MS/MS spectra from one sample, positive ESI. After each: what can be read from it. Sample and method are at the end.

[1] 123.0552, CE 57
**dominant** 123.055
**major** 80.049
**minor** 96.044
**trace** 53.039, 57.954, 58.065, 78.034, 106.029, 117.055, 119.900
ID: Nicotinamide, C6H6N2O, [M+H]+, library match (level 2). SMILES N=C(O)c1cccnc1. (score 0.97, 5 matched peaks). It comes off at 9.3 min.
Peak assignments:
- 53.039 C4H5+
- 78.034 C5H4N+
- 80.049 C5H6N+
- 96.044 C5H6NO+
- 106.029 C6H4NO+
- 123.055 C6H7N2O+ (precursor)

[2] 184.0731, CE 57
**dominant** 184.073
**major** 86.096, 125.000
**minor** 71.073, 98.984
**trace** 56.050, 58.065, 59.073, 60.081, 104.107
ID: Ion formula C5H15NO4P+; adduct and structure open. (p = 1.00). It comes off at 9.3 min.
Peak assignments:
- 56.050 C3H6N+
- 58.065 C3H8N+
- 60.081 C3H10N+
- 86.096 C5H12N+
- 98.984 H4O4P+
- 104.107 C5H14NO+
- 125.000 C2H6O4P+
- 184.073 C5H15NO4P+ (precursor)

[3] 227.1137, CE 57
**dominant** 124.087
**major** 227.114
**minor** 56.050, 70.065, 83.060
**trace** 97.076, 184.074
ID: Ion C9H15N4O3+, likely [M+H]+ of C9H14N4O3; structure open. (p = 0.85). It comes off at 9.3 min.
Structure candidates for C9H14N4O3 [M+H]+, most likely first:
- CNC(Cc1cnc[nH]1)C(=O)NCC(=O)O: 0.13
- Cn1cncc1CC(N)C(=O)NCC(=O)O (in silico): 0.05
- Cn1cnc(CC(N)C(=O)NCC(=O)O)c1 (in silico): 0.03
- something else: 0.79
Peak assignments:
- 56.050 C3H6N+
- 70.065 C4H8N+
- 83.060 C4H7N2+
- 97.076 C5H9N2+
- 124.087 C6H10N3+
- 227.114 C9H15N4O3+ (precursor)

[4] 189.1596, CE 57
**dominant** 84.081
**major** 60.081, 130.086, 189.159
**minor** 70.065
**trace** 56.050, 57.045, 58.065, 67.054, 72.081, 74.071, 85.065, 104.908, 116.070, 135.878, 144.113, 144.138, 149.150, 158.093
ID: [M+H]+, C9H20N2O2, C(CCC[N+](C)(C)C)C(N)C(=O)[O-], Nepsilon,nepsilon,nepsilon-trimethyllysine [level 2]. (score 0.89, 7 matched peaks). It comes off at 9.2 min.
Peak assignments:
- 56.050 C3H6N+
- 60.081 C3H10N+ protonated trimethylamine
- 67.054 C5H7+
- 84.081 C5H10N+
- 85.065 C5H9O+
- 130.086 C6H12NO2+
- 144.138 C8H18NO+
- 189.159 C9H21N2O2+ (precursor)

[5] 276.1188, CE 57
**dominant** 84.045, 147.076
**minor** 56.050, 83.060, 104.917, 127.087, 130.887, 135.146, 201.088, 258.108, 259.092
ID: Ion formula C10H18N3O6+; adduct and structure open. Likely class: Carboxylic acids and derivatives. (p = 1.00). It comes off at 9.2 min.
Peak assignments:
- 56.050 C3H6N+
- 83.060 C4H7N2+
- 84.045 C4H6NO+
- 127.087 C6H11N2O+
- 147.076 C5H11N2O3+
- 201.088 C8H13N2O4+
- 258.108 C10H16N3O5+
- 259.092 C10H15N2O6+

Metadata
Organism: Homo sapiens
MS platform: Thermo Q Exactive HF hybrid Orbitrap
Sample metadata: treatment: mock infection (DMEM only); material: A549 cells; strain: A549; time: 4 days; genotype: Human
Dataset: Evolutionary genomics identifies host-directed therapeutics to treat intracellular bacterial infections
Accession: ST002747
